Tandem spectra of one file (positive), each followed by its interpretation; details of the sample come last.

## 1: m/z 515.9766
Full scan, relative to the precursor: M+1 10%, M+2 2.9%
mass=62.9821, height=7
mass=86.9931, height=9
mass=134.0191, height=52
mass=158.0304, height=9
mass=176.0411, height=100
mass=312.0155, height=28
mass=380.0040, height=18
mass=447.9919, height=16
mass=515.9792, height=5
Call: Unknown. It comes off at 687 s. CE 53.

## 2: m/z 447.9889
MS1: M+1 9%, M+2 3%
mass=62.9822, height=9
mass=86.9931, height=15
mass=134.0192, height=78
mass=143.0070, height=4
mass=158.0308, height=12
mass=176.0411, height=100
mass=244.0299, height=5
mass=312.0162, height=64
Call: No confident match or formula. It comes off at 686 s. CE 53.

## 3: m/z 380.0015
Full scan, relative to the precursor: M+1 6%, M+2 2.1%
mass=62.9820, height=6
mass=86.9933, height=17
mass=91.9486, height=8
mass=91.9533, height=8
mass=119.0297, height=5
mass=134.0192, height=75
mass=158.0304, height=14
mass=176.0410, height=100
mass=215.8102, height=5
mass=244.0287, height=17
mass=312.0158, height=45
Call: Unassigned. It comes off at 687 s. CE 53.

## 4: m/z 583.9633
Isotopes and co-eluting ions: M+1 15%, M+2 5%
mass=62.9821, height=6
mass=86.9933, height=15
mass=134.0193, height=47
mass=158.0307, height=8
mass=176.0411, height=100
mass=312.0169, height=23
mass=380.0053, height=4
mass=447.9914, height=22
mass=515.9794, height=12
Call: No annotation. It comes off at 687 s. CE 53.

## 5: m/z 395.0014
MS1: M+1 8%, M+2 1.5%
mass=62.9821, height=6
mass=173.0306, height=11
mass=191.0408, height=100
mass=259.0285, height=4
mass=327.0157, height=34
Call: Unassigned. It comes off at 716 s. CE 53.

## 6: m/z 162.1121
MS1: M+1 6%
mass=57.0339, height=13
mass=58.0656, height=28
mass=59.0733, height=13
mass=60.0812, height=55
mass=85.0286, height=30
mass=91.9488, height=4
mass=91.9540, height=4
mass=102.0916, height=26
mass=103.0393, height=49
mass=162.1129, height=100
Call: Ion formula C7H16NO3+; adduct and structure open. Likely class: Organonitrogen compounds. It comes off at 700 s. CE 53.
Peak assignments: 57.0339 = C3H5O+ loss of C4H11NO2 | 58.0656 = C3H8N+ loss of C4H8O3 | 60.0812 = C3H10N+ loss of C4H6O3 | 85.0286 = C4H5O2+ loss of C3H11NO | 102.0916 = C5H12NO+ loss of C2H4O2 | 103.0393 = C4H7O3+ loss of C3H9N | 162.1129 = C7H16NO3+ precursor

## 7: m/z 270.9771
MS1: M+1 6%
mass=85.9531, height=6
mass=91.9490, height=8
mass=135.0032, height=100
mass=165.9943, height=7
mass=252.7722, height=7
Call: Not annotated. It comes off at 707 s. CE 53.

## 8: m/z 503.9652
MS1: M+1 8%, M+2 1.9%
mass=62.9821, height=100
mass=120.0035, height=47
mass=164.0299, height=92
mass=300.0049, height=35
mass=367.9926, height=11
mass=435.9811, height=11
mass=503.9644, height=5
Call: No confident match or formula. It comes off at 681 s. CE 53.

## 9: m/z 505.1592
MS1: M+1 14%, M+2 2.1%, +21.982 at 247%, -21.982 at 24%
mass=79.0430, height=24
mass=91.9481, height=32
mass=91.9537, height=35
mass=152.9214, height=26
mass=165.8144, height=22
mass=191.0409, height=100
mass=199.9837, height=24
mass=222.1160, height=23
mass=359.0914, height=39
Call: Unassigned. It comes off at 722 s. CE 53.

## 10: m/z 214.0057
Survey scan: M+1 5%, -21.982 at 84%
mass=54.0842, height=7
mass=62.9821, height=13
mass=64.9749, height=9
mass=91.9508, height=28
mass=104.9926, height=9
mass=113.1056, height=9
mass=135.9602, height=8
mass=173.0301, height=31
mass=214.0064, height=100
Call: Unassigned. It comes off at 699 s. CE 53.

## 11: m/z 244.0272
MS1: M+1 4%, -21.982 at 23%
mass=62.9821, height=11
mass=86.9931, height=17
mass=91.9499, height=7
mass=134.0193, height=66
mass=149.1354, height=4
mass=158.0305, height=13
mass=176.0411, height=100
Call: Unknown. It comes off at 686 s. CE 53.

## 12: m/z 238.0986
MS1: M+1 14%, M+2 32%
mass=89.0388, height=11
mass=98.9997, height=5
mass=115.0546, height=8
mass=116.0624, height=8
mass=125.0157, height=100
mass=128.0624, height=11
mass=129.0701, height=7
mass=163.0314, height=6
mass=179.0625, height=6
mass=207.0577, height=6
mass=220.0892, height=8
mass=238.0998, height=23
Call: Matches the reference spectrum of Ketamine. Formula C13H16ClNO, ion [M+H]+, structure CNC1(c2ccccc2Cl)CCCCC1=O. Compound class: Benzenoids > Benzene and substituted derivatives. It comes off at 716 s. CE 53.
Peak assignments: 89.0388 = C7H5+ loss of C6H12ClNO | 98.9997 = C5H4Cl+ loss of C8H13NO | 115.0546 = C9H7+ loss of C4H10ClNO | 125.0157 = C7H6Cl+ chlorobenzyl | 128.0624 = C10H8+• | 129.0701 = C10H9+ loss of C3H8ClNO | 163.0314 = C10H8Cl+ loss of C3H9NO | 238.0998 = C13H17ClNO+ precursor

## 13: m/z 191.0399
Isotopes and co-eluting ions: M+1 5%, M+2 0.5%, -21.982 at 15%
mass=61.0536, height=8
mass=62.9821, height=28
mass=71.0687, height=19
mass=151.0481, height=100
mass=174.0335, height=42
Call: No annotation. It comes off at 719 s. CE 53.

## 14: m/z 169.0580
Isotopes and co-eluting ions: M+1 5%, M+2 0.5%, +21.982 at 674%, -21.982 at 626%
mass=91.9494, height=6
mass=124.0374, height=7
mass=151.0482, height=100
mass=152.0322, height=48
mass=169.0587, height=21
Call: C5H10N2O3, seen as [M+Na]+; assigned to Glutamine, NC(=O)CCC(N)C(=O)O. Likely class: Carboxylic acids and derivatives. It comes off at 719 s. CE 53.
Peak assignments: 124.0374 = C4H7NNaO2+ loss of CH3NO | 151.0482 = C5H8N2NaO2+ loss of H2O | 152.0322 = C5H7NNaO3+ loss of NH3 | 169.0587 = C5H10N2NaO3+ precursor
Chance of each structure for C5H10N2O3 [M+Na]+: Glutamine, NC(=O)CCC(N)C(=O)O, p=0.94 | other, p=0.06

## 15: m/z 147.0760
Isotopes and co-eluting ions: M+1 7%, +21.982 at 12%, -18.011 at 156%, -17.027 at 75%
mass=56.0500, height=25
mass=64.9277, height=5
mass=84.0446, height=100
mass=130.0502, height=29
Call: [M+H]+, C5H10N2O3, N=C(O)CCC(N)C(=O)O, Glutamine [level 2]. (Organic acids and derivatives > Carboxylic acids and derivatives). It comes off at 713 s. CE 53.
Peak assignments: 56.0500 = C3H6N+ loss of C2H5NO3 | 84.0446 = C4H6NO+ loss of CH5NO2 | 130.0502 = C5H8NO3+ loss of NH3

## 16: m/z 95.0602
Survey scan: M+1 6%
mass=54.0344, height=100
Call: Ion formula C5H7N2+; adduct and structure open. It comes off at 723 s. CE 53.
Peak assignments: 54.0344 = C3H4N+ loss of C2H3N

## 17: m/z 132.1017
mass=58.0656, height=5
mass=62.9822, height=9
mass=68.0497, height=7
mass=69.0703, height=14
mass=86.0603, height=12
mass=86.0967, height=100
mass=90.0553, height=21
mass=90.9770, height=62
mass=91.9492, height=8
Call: C6H14NO2+; most likely C6H13NO2 as [M+H]+. No structure assigned. Likely class: Carboxylic acids and derivatives. It comes off at 706 s. CE 53.
Peak assignments: 58.0656 = C3H8N+ loss of C3H6O2 | 68.0497 = C4H6N+ loss of C2H8O2 | 69.0703 = C5H9+ loss of CH5NO2 | 86.0603 = C4H8NO+ loss of C2H6O | 86.0967 = C5H12N+ loss of CH2O2 | 90.0553 = C3H8NO2+ loss of C3H6
Chance of each structure for C6H13NO2 [M+H]+: Isoleucine, CCC(C)C(N)C(=O)O, p=0.28 | Leucine, CC(C)CC(N)C(=O)O, p=0.08 | Norleucine, CCCCC(N)C(=O)O, p=0.06 | other, p=0.58

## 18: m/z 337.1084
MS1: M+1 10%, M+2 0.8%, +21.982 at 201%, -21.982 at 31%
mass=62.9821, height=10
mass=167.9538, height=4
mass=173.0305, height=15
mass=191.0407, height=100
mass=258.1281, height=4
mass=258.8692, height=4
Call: Unassigned. It comes off at 722 s. CE 53.

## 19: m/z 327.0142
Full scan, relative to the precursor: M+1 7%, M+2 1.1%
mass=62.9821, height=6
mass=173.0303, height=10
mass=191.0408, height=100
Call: Unassigned. It comes off at 716 s. CE 53.

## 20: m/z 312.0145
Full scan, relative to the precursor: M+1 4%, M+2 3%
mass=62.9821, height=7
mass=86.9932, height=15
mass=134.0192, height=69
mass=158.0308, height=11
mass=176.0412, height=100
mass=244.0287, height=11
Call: Unassigned. It comes off at 684 s. CE 53.

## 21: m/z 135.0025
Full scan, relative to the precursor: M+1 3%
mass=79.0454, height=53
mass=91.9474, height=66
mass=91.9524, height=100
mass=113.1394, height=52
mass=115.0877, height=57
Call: No annotation. It comes off at 684 s. CE 53.

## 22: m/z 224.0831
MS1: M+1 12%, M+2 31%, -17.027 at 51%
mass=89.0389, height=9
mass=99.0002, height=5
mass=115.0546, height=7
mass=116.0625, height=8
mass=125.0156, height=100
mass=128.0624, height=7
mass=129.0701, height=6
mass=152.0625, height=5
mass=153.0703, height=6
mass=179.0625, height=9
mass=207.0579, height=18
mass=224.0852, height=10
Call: Ion formula C12H15ClNO+; adduct and structure open. Likely class: Benzene and substituted derivatives. It comes off at 709 s. CE 53.
Peak assignments: 89.0389 = C7H5+ loss of C5H10ClNO | 99.0002 = C5H4Cl+ loss of C7H11NO | 115.0546 = C9H7+ loss of C3H8ClNO | 125.0156 = C7H6Cl+ loss of C5H9NO | 129.0701 = C10H9+ loss of C2H6ClNO | 179.0625 = C11H12Cl+ loss of CH3NO | 207.0579 = C12H12ClO+ loss of NH3 | 224.0852 = C12H15ClNO+ precursor

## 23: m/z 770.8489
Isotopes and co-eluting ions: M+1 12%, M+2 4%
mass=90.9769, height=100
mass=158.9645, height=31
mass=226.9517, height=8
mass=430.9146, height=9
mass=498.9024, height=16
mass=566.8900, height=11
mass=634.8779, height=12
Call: No confident match or formula. It comes off at 693 s. CE 53.

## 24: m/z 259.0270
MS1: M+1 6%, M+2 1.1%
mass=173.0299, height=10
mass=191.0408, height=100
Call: No annotation. It comes off at 716 s. CE 53.

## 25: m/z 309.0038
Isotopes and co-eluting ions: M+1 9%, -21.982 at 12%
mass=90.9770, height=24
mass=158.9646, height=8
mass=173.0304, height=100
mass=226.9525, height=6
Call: No confident match or formula. It comes off at 706 s. CE 53.

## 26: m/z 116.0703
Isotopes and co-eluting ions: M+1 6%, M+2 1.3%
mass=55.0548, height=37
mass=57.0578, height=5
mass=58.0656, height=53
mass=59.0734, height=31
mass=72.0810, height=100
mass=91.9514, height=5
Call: Ion formula C5H10NO2+; adduct and structure open. It comes off at 713 s. CE 53.
Peak assignments: 55.0548 = C4H7+ loss of CH3NO2 | 58.0656 = C3H8N+ loss of C2H2O2 | 72.0810 = C4H10N+ loss of CO2

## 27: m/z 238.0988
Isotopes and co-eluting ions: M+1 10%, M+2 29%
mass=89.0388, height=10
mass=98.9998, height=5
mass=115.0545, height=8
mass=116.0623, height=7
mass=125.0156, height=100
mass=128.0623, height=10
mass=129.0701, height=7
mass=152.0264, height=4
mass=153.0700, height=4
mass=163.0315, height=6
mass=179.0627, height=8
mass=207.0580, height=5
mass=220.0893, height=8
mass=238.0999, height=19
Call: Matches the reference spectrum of Ketamine. Formula C13H16ClNO, ion [M+H]+, structure CNC1(c2ccccc2Cl)CCCCC1=O. Isomers are not excluded. It comes off at 693 s. CE 53.
Peak assignments: 89.0388 = C7H5+ loss of C6H12ClNO | 98.9998 = C5H4Cl+ loss of C8H13NO | 115.0545 = C9H7+ loss of C4H10ClNO | 125.0156 = C7H6Cl+ chlorobenzyl | 129.0701 = C10H9+ loss of C3H8ClNO | 152.0264 = C8H7ClN+ loss of C5H10O | 163.0315 = C10H8Cl+ loss of C3H9NO | 238.0999 = C13H17ClNO+ precursor

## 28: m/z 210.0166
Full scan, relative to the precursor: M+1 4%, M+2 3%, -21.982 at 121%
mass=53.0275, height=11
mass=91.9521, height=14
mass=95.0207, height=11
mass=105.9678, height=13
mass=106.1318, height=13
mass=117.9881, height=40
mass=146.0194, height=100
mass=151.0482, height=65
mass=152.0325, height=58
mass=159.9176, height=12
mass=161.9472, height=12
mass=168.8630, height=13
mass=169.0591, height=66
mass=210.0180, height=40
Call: Unassigned. It comes off at 725 s. CE 53.

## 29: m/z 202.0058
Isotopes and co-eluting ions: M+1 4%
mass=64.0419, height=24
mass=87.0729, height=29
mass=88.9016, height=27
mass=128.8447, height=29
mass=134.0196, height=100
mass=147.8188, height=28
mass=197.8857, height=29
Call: Unknown. It comes off at 681 s. CE 53.

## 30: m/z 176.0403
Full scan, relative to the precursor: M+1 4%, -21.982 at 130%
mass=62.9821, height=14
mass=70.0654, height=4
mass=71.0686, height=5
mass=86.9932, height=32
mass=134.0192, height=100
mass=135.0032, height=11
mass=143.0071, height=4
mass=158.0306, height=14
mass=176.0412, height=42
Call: No annotation. It comes off at 683 s. CE 53.

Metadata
Organism or sample type: Rattus norvegicus
Mass spectrometer: Thermo Q Exactive Orbitrap
Material: serum
Time: 3 weeks treatment
Treatment: vehicle (saline)
Health: control (group housed)
Sample metadata: group: Control; chromatography: HILIC; SeQuant ZIC-HILIC (150 x 2.1mm,5um)
Dataset: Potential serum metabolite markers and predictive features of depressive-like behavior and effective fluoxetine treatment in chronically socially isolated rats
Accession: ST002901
